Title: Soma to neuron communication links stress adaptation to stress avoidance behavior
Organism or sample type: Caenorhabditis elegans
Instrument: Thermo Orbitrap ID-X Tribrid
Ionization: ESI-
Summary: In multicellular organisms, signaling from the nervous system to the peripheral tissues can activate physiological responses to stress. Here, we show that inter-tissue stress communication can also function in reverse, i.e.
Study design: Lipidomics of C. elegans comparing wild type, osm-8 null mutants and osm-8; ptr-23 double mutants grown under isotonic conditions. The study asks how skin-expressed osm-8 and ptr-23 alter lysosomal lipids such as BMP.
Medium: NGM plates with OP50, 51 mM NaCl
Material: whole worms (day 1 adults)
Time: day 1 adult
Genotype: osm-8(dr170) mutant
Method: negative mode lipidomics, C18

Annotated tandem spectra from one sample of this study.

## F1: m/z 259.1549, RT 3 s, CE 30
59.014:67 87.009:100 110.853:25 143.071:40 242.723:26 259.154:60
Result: Ion formula C13H23O5-; adduct and structure open. (p = 0.96).
Fragment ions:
  259.154: C13H23O5- precursor
  143.071: C7H11O3-
  87.009: C3H3O3-
  59.014: C2H3O2-

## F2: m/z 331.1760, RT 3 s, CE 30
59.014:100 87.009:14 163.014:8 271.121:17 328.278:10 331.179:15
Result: Ion formula C16H27O7-; adduct and structure open. (p = 0.98).
Fragment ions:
  331.179: C16H27O7- precursor
  87.009: C3H3O3-
  59.014: C2H3O2-

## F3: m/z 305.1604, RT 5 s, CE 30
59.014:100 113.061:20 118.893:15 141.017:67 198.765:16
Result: Ion formula C14H25O7-; adduct and structure open. Another ion of the same compound would help confirm this. (p = 0.95).
Fragment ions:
  113.061: C6H9O2-
  59.014: C2H3O2-

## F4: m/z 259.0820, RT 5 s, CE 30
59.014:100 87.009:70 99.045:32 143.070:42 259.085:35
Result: Ion formula C11H15O7-; adduct and structure open. (p = 0.98).
Fragment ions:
  259.085: C11H15O7- precursor
  143.070: C7H11O3-
  99.045: C5H7O2-
  87.009: C3H3O3-
  59.014: C2H3O2-

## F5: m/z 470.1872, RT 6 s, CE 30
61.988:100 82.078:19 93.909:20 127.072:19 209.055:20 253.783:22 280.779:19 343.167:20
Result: Unassigned.

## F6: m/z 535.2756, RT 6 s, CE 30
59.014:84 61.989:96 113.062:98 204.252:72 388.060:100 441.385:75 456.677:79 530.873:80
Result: No annotation.

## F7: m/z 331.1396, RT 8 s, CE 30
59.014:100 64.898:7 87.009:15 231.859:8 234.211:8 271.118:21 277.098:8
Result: Ion formula C15H23O8-; adduct and structure open. (p = 0.99).
Fragment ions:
  87.009: C3H3O3-
  59.014: C2H3O2-

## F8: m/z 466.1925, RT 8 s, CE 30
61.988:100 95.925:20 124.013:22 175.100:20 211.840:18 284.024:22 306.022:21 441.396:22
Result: No confident match or formula.

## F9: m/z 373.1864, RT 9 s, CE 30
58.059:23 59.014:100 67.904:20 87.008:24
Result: Ion formula C18H29O8-; adduct and structure open. (p = 0.92).
Fragment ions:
  87.008: C3H3O3-
  59.014: C2H3O2-

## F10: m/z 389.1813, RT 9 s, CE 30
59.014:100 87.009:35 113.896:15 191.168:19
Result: Ion formula C18H29O9-; adduct and structure open. (p = 0.90).
Fragment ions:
  87.009: C3H3O3-
  59.014: C2H3O2-

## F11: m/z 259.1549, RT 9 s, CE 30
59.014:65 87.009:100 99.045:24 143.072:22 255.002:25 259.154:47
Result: Ion formula C13H23O5-; adduct and structure open. (p = 1.00).
Fragment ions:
  259.154: C13H23O5- precursor
  143.072: C7H11O3-
  99.045: C5H7O2-
  87.009: C3H3O3-
  59.014: C2H3O2-

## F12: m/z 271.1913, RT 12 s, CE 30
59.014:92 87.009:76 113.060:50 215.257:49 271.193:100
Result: Ion formula C15H27O4-; adduct and structure open. (p = 0.94).
Fragment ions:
  271.193: C15H27O4- precursor
  113.060: C6H9O2-
  87.009: C3H3O3-
  59.014: C2H3O2-

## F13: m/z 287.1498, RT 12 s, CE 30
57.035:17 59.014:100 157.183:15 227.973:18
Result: Ion formula C14H23O6-; adduct and structure open. (p = 0.90).
Fragment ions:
  59.014: C2H3O2-
  57.035: C3H5O-

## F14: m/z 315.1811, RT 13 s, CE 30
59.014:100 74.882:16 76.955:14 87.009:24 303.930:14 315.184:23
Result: Ion formula C16H27O6-; adduct and structure open. (p = 0.90).
Fragment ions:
  315.184: C16H27O6- precursor
  87.009: C3H3O3-
  59.014: C2H3O2-

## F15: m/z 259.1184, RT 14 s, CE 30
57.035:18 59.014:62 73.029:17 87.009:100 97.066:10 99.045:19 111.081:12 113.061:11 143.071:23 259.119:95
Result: Ion formula C12H19O6-; adduct and structure open. (p = 1.00).
Fragment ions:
  259.119: C12H19O6- precursor
  143.071: C7H11O3-
  113.061: C6H9O2-
  111.081: C7H11O-
  99.045: C5H7O2-
  97.066: C6H9O-
  87.009: C3H3O3-
  73.029: C3H5O2-
  59.014: C2H3O2-
  57.035: C3H5O-

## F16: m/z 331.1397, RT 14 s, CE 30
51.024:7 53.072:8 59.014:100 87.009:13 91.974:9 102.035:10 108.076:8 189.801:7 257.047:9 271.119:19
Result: Ion formula C15H23O8-; adduct and structure open. (p = 0.99).
Fragment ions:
  271.119: C13H19O6-
  87.009: C3H3O3-
  59.014: C2H3O2-
  51.024: C4H3-

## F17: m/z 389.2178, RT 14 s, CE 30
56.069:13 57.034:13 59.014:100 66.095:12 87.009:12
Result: Ion formula C19H33O8-; adduct and structure open. (p = 1.00).
Fragment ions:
  87.009: C3H3O3-
  59.014: C2H3O2-
  57.034: C3H5O-

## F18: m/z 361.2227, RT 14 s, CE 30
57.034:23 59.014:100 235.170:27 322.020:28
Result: Ion formula C18H33O7-; adduct and structure open. (p = 0.96).
Fragment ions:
  235.170: C15H23O2-
  59.014: C2H3O2-
  57.034: C3H5O-

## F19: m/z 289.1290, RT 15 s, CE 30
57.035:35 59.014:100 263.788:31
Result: Ion formula C13H21O7-; adduct and structure open. (p = 0.93).
Fragment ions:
  59.014: C2H3O2-
  57.035: C3H5O-

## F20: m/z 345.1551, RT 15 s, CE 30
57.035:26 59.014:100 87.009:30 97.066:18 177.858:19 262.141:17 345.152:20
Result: Ion formula probably C16H25O8-. (p = 0.81).
Fragment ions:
  345.152: C16H25O8- precursor
  97.066: C6H9O-
  87.009: C3H3O3-
  59.014: C2H3O2-
  57.035: C3H5O-

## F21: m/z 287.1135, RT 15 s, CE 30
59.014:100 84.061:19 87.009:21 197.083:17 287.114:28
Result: Ion formula C13H19O7-; adduct and structure open. (p = 0.94).
Fragment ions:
  287.114: C13H19O7- precursor
  87.009: C3H3O3-
  59.014: C2H3O2-

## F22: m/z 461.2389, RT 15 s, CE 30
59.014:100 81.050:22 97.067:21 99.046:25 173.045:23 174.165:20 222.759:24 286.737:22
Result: Ion formula C22H37O10-; adduct and structure open. (p = 0.96).
Fragment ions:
  173.045: C7H9O5-
  99.046: C5H7O2-
  97.067: C6H9O-
  59.014: C2H3O2-

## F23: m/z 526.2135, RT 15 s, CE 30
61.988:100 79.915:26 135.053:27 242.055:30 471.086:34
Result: Unknown.

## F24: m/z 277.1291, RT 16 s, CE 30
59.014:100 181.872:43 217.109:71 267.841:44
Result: Ion formula C12H21O7-; adduct and structure open. (p = 0.97).
Fragment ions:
  217.109: C10H17O5-
  59.014: C2H3O2-

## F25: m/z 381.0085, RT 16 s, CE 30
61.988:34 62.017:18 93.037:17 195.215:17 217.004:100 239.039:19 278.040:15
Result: No confident match or formula.

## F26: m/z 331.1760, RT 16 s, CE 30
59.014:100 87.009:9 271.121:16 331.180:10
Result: Ion formula C16H27O7-; adduct and structure open. (p = 0.98).
Fragment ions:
  331.180: C16H27O7- precursor
  87.009: C3H3O3-
  59.014: C2H3O2-

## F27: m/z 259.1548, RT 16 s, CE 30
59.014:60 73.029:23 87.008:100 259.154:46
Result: Ion formula C13H23O5-; adduct and structure open. (p = 0.99).
Fragment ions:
  259.154: C13H23O5- precursor
  87.008: C3H3O3-
  73.029: C3H5O2-
  59.014: C2H3O2-

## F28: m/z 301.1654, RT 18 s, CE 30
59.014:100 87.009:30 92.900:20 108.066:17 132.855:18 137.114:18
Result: Ion formula C15H25O6-; adduct and structure open. (p = 0.93).
Fragment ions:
  87.009: C3H3O3-
  59.014: C2H3O2-

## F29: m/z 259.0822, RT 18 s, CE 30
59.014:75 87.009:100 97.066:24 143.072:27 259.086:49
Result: Ion formula C11H15O7-; adduct and structure open. (p = 0.99).
Fragment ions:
  143.072: C7H11O3-
  97.066: C6H9O-
  87.009: C3H3O3-
  59.014: C2H3O2-

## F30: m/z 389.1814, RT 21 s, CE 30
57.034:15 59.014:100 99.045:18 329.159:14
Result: Ion formula C18H29O9-; adduct and structure open. (p = 0.99).
Fragment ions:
  99.045: C5H7O2-
  59.014: C2H3O2-
  57.034: C3H5O-

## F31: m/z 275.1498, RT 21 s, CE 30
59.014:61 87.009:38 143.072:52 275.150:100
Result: Ion formula C13H23O6-; adduct and structure open. (p = 0.99).
Fragment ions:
  275.150: C13H23O6- precursor
  143.072: C7H11O3-
  87.009: C3H3O3-
  59.014: C2H3O2-

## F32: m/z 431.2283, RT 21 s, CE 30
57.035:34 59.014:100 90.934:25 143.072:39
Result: Ion formula C21H35O9-; adduct and structure open. (p = 0.92).
Fragment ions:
  143.072: C7H11O3-
  59.014: C2H3O2-
  57.035: C3H5O-

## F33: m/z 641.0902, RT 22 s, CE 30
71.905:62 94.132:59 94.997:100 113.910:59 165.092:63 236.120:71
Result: Unassigned.

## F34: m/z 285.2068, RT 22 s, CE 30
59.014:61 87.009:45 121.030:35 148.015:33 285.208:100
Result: Ion formula C16H29O4-; adduct and structure open. (p = 0.99).
Fragment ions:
  285.208: C16H29O4- precursor
  121.030: C7H5O2-
  87.009: C3H3O3-
  59.014: C2H3O2-

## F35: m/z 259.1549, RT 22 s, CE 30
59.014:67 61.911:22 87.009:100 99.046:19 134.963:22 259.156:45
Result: Ion formula C13H23O5-; adduct and structure open. (p = 0.96).
Fragment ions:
  259.156: C13H23O5- precursor
  99.046: C5H7O2-
  87.009: C3H3O3-
  59.014: C2H3O2-

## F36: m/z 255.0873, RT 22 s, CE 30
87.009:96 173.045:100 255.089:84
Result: Ion formula C12H15O6-; adduct and structure open. (p = 0.97).
Fragment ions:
  255.089: C12H15O6- precursor
  173.045: C7H9O5-
  87.009: C3H3O3-

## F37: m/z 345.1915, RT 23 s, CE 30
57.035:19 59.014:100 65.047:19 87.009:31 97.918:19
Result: Ion formula C17H29O7-; adduct and structure open. (p = 0.93).
Fragment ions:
  87.009: C3H3O3-
  59.014: C2H3O2-
  57.035: C3H5O-

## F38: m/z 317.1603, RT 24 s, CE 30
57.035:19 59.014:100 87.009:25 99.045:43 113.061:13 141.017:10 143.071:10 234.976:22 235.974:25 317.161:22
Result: Ion formula probably C15H25O7-. (p = 0.84).
Fragment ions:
  317.161: C15H25O7- precursor
  143.071: C7H11O3-
  113.061: C6H9O2-
  99.045: C5H7O2-
  87.009: C3H3O3-
  59.014: C2H3O2-
  57.035: C3H5O-
